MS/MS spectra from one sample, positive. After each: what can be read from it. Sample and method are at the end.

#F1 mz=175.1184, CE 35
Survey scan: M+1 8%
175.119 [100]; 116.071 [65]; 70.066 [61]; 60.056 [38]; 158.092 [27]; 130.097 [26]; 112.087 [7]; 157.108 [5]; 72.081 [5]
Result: Level 2: Arginine | C6H14N4O2 | [M+H]+ | N=C(N)NCCCC(N)C(=O)O. Belongs to Carboxylic acids and derivatives. Observed at 13.0 min.
Peaks: 70.066 = C4H8N+ | 72.081 = C4H10N+ | 112.087 = C5H10N3+ loss of CH5NO2 | 116.071 = C5H10NO2+ loss of CH5N3 | 130.097 = C5H12N3O+ loss of CH3NO | 157.108 = C6H13N4O+ loss of H2O | 158.092 = C6H12N3O2+ loss of NH3 | 175.119 = precursor

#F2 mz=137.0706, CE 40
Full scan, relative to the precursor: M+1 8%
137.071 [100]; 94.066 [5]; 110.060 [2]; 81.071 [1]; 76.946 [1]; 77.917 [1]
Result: The ion is C7H9N2O+. Estimated probability 0.96. Observed at 13.1 min.
Peaks: 81.071 = C6H9+ loss of CN2O | 94.066 = C6H8N+ loss of HNCO | 110.060 = C6H8NO+ loss of HCN | 137.071 = precursor

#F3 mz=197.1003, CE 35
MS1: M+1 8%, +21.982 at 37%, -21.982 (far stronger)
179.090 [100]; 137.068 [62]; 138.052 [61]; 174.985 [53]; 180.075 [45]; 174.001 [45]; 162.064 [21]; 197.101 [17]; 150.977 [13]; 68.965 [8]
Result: Formula C6H14N4O2, ion [M+Na]+. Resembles Arginine (C(=O)(O)C(N)CCCNC(=N)N) but not peak for peak; possibly an isomer. Class: Organic acids and derivatives > Carboxylic acids and derivatives. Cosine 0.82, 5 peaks. Observed at 13.1 min.
Peaks: 137.068 = C5H10N2NaO+ loss of CH4N2O | 138.052 = C5H9NNaO2+ loss of CH5N3 | 179.090 = C6H12N4NaO+ loss of H2O | 180.075 = C6H11N3NaO2+ loss of NH3 | 197.101 = precursor

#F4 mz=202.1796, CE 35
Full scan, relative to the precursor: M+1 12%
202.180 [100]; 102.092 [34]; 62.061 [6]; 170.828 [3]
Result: The ion is C11H24NO2+. Estimated probability 0.98. Observed at 13.3 min.
Peaks: 62.061 = C2H8NO+ | 102.092 = C5H12NO+ | 202.180 = precursor
Possible structures for C11H23NO2 [M+H]+ (probability): 4-Hydroxy-1-(2-hydroxyethyl)-2,2,6,6-tetramethylpiperidine, CC1(C)CC(O)CC(C)(C)N1CCO, p=0.24 | not listed, p=0.76

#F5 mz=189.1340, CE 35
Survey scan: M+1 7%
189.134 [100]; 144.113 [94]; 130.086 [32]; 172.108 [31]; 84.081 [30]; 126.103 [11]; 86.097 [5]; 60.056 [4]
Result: [M+H]+ of Homoarginine (C7H16N4O2); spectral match. N=C(N)NCCCCC(N)C(=O)O. Compound class: Organic acids and derivatives / Carboxylic acids and derivatives. Observed at 13.3 min.
Peaks: 84.081 = C5H10N+ | 86.097 = C5H12N+ | 126.103 = C6H12N3+ loss of CH5NO2 | 130.086 = C6H12NO2+ loss of CH5N3 | 144.113 = C6H14N3O+ loss of CH3NO | 172.108 = C7H14N3O2+ loss of NH3 | 189.134 = precursor

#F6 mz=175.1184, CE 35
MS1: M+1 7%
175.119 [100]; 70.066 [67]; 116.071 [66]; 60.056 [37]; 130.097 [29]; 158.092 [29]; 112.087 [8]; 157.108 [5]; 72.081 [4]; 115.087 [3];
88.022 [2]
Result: Neutral formula C6H14N4O2 ([M+H]+); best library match Arginine, SMILES N=C(N)NCCCC(N)C(=O)O. Belongs to Organic acids and derivatives / Carboxylic acids and derivatives. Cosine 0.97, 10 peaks. Observed at 13.4 min.
Peaks: 70.066 = C4H8N+ | 72.081 = C4H10N+ | 112.087 = C5H10N3+ loss of CH5NO2 | 115.087 = C5H11N2O+ loss of CH4N2O | 116.071 = C5H10NO2+ loss of CH5N3 | 130.097 = C5H12N3O+ loss of CH3NO | 157.108 = C6H13N4O+ loss of H2O | 158.092 = C6H12N3O2+ loss of NH3 | 175.119 = precursor

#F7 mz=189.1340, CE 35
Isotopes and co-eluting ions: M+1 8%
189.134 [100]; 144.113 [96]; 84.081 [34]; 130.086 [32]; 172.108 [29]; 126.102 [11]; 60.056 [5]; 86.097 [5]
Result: [M+H]+, C7H16N4O2, N=C(N)NCCCCC(N)C(=O)O, Homoarginine [level 2] Regioisomers cannot be ruled out by MS2. Class: Organic acids and derivatives / Carboxylic acids and derivatives. Observed at 13.7 min.
Peaks: 84.081 = C5H10N+ | 86.097 = C5H12N+ | 126.102 = C6H12N3+ loss of CH5NO2 | 130.086 = C6H12NO2+ loss of CH5N3 | 144.113 = C6H14N3O+ loss of CH3NO | 172.108 = C7H14N3O2+ loss of NH3 | 189.134 = precursor

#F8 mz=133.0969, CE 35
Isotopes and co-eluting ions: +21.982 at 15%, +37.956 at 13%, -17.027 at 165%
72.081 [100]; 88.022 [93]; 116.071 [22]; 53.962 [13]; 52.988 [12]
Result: The ion is C5H13N2O2+. Estimated probability 0.98. Observed at 16.3 min.
Peaks: 72.081 = C4H10N+ loss of CH3NO2 | 116.071 = C5H10NO2+ loss of NH3

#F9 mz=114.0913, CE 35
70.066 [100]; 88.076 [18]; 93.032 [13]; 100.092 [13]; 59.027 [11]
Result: The ion is C6H12NO+. Estimated probability 0.92. Observed at 16.6 min.
Peaks: 70.066 = C4H8N+ loss of C2H4O | 88.076 = C4H10NO+ loss of C2H2
Possible structures for C6H11NO [M+H]+ (probability): 2,4,5-trimethyl-2,5-dihydro-1,3-oxazole, CC1=NC(C)OC1C, p=0.26 | not listed, p=0.74

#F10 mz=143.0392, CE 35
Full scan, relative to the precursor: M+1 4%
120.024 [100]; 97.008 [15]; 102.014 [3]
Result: Unknown. Observed at 17.6 min.

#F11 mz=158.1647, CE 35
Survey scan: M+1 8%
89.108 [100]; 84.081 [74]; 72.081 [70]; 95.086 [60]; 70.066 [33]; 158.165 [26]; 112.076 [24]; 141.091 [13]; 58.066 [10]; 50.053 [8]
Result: C8H20N3+; most likely C8H19N3 as [M+H]+. No structure assigned. Likely class: Organonitrogen compounds. Estimated probability 0.90. Observed at 17.7 min.
Peaks: 58.066 = C3H8N+ | 70.066 = C4H8N+ loss of C4H12N2 | 72.081 = C4H10N+ loss of C4H10N2 | 84.081 = C5H10N+ loss of C3H10N2 | 89.108 = C4H13N2+ loss of C4H7N | 158.165 = precursor
Possible structures for C8H19N3 [M+H]+ (probability): NCC=CCNCCCCN (in silico), p=0.20 | not listed, p=0.80

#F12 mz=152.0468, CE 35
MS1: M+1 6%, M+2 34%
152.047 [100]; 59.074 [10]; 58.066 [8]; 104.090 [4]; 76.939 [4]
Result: The ion is C6H11KNO+. Another ion of the same compound would help confirm this. Estimated probability 0.90. Observed at 17.9 min.
Peaks: 58.066 = C3H8N+ loss of C3H3KO | 152.047 = precursor

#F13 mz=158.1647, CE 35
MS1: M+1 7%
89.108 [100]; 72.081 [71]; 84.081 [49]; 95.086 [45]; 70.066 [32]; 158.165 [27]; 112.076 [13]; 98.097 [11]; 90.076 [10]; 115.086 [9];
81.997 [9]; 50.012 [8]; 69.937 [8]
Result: C8H20N3+; most likely C8H19N3 as [M+H]+. No structure assigned. Likely class: Organonitrogen compounds. Estimated probability 0.93. Observed at 18.1 min.
Peaks: 70.066 = C4H8N+ loss of C4H12N2 | 72.081 = C4H10N+ loss of C4H10N2 | 84.081 = C5H10N+ loss of C3H10N2 | 89.108 = C4H13N2+ loss of C4H7N | 98.097 = C6H12N+ loss of C2H8N2 | 158.165 = precursor
Possible structures for C8H19N3 [M+H]+ (probability): NCC=CCNCCCCN (in silico), p=0.15 | CNCCCNCC=CCN (in silico), p=0.03 | not listed, p=0.82

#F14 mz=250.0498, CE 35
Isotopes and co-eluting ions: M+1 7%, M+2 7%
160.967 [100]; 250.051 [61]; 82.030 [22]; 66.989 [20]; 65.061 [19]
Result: The ion is C7H17KNO4S+. Another ion of the same compound would help confirm this. Estimated probability 0.96. Observed at 18.4 min.
Peaks: 160.967 = C3H6KO3S+ loss of C4H11NO | 250.051 = precursor

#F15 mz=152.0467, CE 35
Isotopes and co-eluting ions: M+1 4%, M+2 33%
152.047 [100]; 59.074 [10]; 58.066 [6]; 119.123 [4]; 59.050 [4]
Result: The ion is C6H11KNO+. Another ion of the same compound would help confirm this. Estimated probability 0.92. Observed at 18.5 min.
Peaks: 58.066 = C3H8N+ loss of C3H3KO | 59.050 = C3H7O+ loss of C3H4KN | 152.047 = precursor

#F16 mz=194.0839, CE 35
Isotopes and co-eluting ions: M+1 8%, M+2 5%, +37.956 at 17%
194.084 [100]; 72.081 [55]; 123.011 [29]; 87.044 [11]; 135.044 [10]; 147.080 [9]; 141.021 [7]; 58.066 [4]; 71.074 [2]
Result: Best ion formula, uncertain: C7H16NO3S+. Estimated probability 0.77. Observed at 18.7 min.
Peaks: 58.066 = C3H8N+ | 72.081 = C4H10N+ | 87.044 = C4H7O2+ | 123.011 = C3H7O3S+ loss of C4H9N | 194.084 = precursor

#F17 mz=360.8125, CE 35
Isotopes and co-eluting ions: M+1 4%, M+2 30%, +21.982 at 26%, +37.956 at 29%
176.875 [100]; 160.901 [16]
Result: No confident match or formula. Observed at 18.8 min.

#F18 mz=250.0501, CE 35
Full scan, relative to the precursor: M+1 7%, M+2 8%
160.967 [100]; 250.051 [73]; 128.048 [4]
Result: The ion is C7H17KNO4S+. Another ion of the same compound would help confirm this. Estimated probability 0.98. Observed at 18.8 min.
Peaks: 160.967 = C3H6KO3S+ loss of C4H11NO | 250.051 = precursor

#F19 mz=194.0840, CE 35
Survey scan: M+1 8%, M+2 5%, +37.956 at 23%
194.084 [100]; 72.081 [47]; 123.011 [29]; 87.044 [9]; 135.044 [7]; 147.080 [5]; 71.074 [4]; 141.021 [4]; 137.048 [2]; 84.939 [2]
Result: Best ion formula, uncertain: C7H16NO3S+. Estimated probability 0.77. Observed at 19.1 min.
Peaks: 72.081 = C4H10N+ | 87.044 = C4H7O2+ | 123.011 = C3H7O3S+ loss of C4H9N | 194.084 = precursor

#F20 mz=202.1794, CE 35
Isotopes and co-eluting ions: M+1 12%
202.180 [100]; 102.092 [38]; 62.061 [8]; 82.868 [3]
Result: The ion is C11H24NO2+. Estimated probability 0.98. Observed at 19.3 min.
Peaks: 62.061 = C2H8NO+ | 102.092 = C5H12NO+ | 202.180 = precursor
Possible structures for C11H23NO2 [M+H]+ (probability): 4-Hydroxy-1-(2-hydroxyethyl)-2,2,6,6-tetramethylpiperidine, CC1(C)CC(O)CC(C)(C)N1CCO, p=0.24 | not listed, p=0.76

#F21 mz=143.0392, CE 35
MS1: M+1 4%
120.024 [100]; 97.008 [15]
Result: Unknown. Observed at 19.4 min.

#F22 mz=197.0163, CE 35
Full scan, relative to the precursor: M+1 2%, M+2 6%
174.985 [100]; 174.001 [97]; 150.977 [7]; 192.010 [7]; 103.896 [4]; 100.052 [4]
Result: Unknown. Observed at 21.0 min.

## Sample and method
Species: Mus musculus
MS platform: Thermo Q Exactive Orbitrap
Preparation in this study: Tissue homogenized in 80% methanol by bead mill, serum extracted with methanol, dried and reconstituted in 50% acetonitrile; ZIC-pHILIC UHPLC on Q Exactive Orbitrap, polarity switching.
Health: diabetic pregnancy (hyperglycemic)
Genotype: Akita diabetic dam
Treatment: 13C-glucose infusion of dam for 3 hours
Time: embryonic day 15
Material: fetal brain
Project: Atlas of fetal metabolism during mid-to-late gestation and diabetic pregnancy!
